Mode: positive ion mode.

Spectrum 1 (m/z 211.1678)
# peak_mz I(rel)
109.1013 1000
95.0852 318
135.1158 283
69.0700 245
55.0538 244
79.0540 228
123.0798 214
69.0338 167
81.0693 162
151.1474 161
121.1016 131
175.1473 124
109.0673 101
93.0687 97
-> Ion formula C13H23O2+; adduct and structure open. (p = 1.00). Retention 8.1 min.
Fragment ions: 55.0538: C4H7+; 69.0338: C4H5O+; 69.0700: C5H9+; 79.0540: C6H7+; 81.0693: C6H9+; 93.0687: C7H9+; 95.0852: C7H11+; 109.1013: C8H13+; 121.1016: C9H13+ (loss of C4H10O2); 123.0798: C8H11O+ (loss of C5H12O); 135.1158: C10H15+ (loss of C3H8O2); 151.1474: C11H19+ (loss of C2H4O2); 175.1473: C13H19+ (loss of 2 H2O)

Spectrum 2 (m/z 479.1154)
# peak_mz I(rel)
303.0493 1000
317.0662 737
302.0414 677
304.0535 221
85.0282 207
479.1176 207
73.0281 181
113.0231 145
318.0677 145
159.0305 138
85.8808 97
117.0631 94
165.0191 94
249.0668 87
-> Ion formula C22H23O12+; adduct and structure open. Likely class: Flavonoids. (p = 1.00). Retention 8.4 min.
Fragment ions: 73.0281: C3H5O2+; 85.0282: C4H5O2+; 113.0231: C5H5O3+; 302.0414: C15H10O7+•; 303.0493: C15H11O7+; 317.0662: C16H13O7+; 479.1176: precursor

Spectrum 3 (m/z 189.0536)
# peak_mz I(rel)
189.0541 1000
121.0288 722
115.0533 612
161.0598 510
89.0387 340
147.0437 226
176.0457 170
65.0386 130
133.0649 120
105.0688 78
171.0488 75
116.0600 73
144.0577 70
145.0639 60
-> Ion formula C11H9O3+; adduct and structure open. (p = 1.00). Retention 9.0 min.
Fragment ions: 65.0386: C5H5+; 89.0387: C7H5+; 105.0688: C8H9+ (loss of C3O3); 115.0533: C9H7+ (loss of C2H2O3); 121.0288: C7H5O2+ (loss of C4H4O); 133.0649: C9H9O+ (loss of C2O2); 145.0639: C10H9O+ (loss of CO2); 147.0437: C9H7O2+ (loss of C2H2O); 161.0598: C10H9O2+ (loss of CO); 176.0457: C10H8O3+•; 189.0541: precursor

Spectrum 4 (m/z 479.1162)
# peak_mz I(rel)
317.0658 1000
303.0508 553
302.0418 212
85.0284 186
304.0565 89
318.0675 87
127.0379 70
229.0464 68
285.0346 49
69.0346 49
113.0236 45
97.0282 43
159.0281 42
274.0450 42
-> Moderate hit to Isorhamnetin-3-O-glucoside, COc1cc(-c2oc3cc(O)cc(O)c3c(=O)c2OC2OC(CO)C(O)C(O)C2O)ccc1O; C22H22O12 as [M+H]+. The formula is firmer than the structure. Belongs to Flavonoids. Retention 8.0 min.
Fragment ions: 85.0284: C4H5O2+; 97.0282: C5H5O2+; 127.0379: C6H7O3+; 302.0418: C15H10O7+•; 303.0508: C15H11O7+; 317.0658: C16H13O7+

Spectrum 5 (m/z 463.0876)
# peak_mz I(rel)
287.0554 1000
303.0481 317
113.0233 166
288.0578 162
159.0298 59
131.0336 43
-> Level 3: C21H18O12 | [M+H]+ | Kaempferol 3-glucuronide or isomer | O=C(O)C1OC(Oc2c(-c3ccc(O)cc3)oc3cc(O)cc(O)c3c2=O)C(O)C(O)C1O Alternative with the same formula: Luteolin 7-glucuronide (O=C(O)C1OC(Oc2cc(O)c3c(=O)cc(-c4ccc(O)c(O)c4)oc3c2)C(O)C(O)C1O). Retention 7.9 min.
Fragment ions: 113.0233: C5H5O3+; 131.0336: C5H7O4+; 287.0554: C15H11O6+

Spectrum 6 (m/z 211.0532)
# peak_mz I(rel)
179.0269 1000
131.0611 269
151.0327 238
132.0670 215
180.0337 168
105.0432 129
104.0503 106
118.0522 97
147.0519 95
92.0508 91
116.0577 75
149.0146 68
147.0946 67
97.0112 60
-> C9H11N2O2S+; most likely C9H10N2O2S as [M+H]+. No structure assigned. (p = 0.94). Retention 8.7 min.
Fragment ions: 97.0112: C5H5S+; 131.0611: C8H7N2+ (loss of CH4O2S); 132.0670: C8H8N2+•; 151.0327: C7H7N2S+ (loss of C2H4O2); 179.0269: C8H7N2OS+ (loss of CH4O); 180.0337: C8H8N2OS+•

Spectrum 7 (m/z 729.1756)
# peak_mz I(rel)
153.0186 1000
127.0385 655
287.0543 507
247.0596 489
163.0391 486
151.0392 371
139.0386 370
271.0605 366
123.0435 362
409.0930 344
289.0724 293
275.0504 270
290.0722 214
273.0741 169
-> C38H33O15+; most likely C38H32O15 as [M+H]+. No structure assigned. (p = 0.96). Retention 7.6 min.
Fragment ions: 123.0435: C7H7O2+; 127.0385: C6H7O3+; 139.0386: C7H7O3+; 151.0392: C8H7O3+; 153.0186: C7H5O4+; 163.0391: C9H7O3+; 247.0596: C13H11O5+; 271.0605: C15H11O5+; 273.0741: C15H13O5+; 287.0543: C15H11O6+; 409.0930: C22H17O8+

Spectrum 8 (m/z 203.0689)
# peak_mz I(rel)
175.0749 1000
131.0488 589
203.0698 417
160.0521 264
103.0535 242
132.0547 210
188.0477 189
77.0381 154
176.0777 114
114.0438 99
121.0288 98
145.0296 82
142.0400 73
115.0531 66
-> Ion formula C12H11O3+; adduct and structure open. (p = 1.00). Retention 7.6 min.
Fragment ions: 77.0381: C6H5+; 103.0535: C8H7+; 115.0531: C9H7+ (loss of C3H4O3); 121.0288: C7H5O2+ (loss of C5H6O); 131.0488: C9H7O+ (loss of C3H4O2); 160.0521: C10H8O2+•; 175.0749: C11H11O2+ (loss of CO); 203.0698: precursor

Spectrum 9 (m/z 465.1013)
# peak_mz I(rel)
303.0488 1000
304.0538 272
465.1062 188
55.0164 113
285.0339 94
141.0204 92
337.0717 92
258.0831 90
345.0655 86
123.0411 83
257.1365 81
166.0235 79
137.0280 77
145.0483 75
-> Ion formula C21H21O12+; adduct and structure open. Likely class: Flavonoids. (p = 1.00). Retention 8.4 min.
Fragment ions: 145.0483: C6H9O4+; 303.0488: C15H11O7+; 337.0717: C19H13O6+; 465.1062: precursor

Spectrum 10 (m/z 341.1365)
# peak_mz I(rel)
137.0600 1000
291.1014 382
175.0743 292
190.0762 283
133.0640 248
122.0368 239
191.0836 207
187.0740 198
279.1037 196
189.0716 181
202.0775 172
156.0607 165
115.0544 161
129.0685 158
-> Ion formula C20H21O5+; adduct and structure open. (p = 0.98). Retention 7.6 min.
Fragment ions: 115.0544: C9H7+; 122.0368: C7H6O2+•; 133.0640: C9H9O+; 137.0600: C8H9O2+; 175.0743: C11H11O2+; 187.0740: C12H11O2+; 190.0762: C15H10+•; 202.0775: C16H10+•; 291.1014: C19H15O3+ (loss of CH6O2)
Candidates for C20H22O6 [M+H-H2O]+, with the chance of each: Deoxypumilin, C=C1C(=O)OC2C3C(C)=CC(=O)C3=C(C)C(OC(=O)C(C)=CC)C(O)C12, p=0.14; other, p=0.86

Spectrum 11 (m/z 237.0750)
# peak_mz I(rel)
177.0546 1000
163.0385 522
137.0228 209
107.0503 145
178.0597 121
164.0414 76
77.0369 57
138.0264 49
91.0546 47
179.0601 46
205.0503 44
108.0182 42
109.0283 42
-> C12H13O5+; most likely C12H12O5 as [M+H]+. No structure assigned. (p = 0.96). Retention 8.8 min.
Fragment ions: 91.0546: C7H7+; 109.0283: C6H5O2+; 137.0228: C7H5O3+; 163.0385: C9H7O3+ (loss of C3H6O2); 177.0546: C10H9O3+ (loss of C2H4O2); 205.0503: C11H9O4+ (loss of CH4O)

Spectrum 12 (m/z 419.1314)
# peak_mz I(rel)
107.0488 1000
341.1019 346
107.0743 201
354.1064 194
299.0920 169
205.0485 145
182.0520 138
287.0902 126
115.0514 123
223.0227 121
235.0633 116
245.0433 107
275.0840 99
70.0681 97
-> Ion formula C21H23O9+; adduct and structure open. (p = 1.00). Retention 7.5 min.
Fragment ions: 107.0488: C7H7O+; 205.0485: C11H9O4+; 223.0227: C10H7O6+; 245.0433: C13H9O5+; 287.0902: C16H15O5+; 299.0920: C17H15O5+; 341.1019: C19H17O6+ (loss of C2H6O3)
Candidates for C21H24O10 [M+H-H2O]+, with the chance of each: Phloridzin, O=C(CCc1ccc(O)cc1)c1c(O)cc(O)cc1OC1OC(CO)C(O)C(O)C1O, p=0.26; Nothofagin, O=C(CCc1ccc(O)cc1)c1c(O)cc(O)c(C2OC(CO)C(O)C(O)C2O)c1O, p=0.08; Trilobatin, O=C(CCc1ccc(O)cc1)c1c(O)cc(OC2OC(CO)C(O)C(O)C2O)cc1O, p=0.04; other, p=0.62

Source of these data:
Species: Nepenthes x ventrata
Mass spectrometer: Bruker Daltonics maXis series
Extract: polar (methanol buffer)
Time: 72 h
Method: concentrated injection, positive mode
Treatment: untreated (no prey)
Material: leaf blade
Data set: MetaboLights MTBLS1783 - GNPS Metabolomics Analysis Reveals Tissue-Specific Metabolite Compositions in Leaf Blade and Traps of Carnivorous Nepenthes Plants.
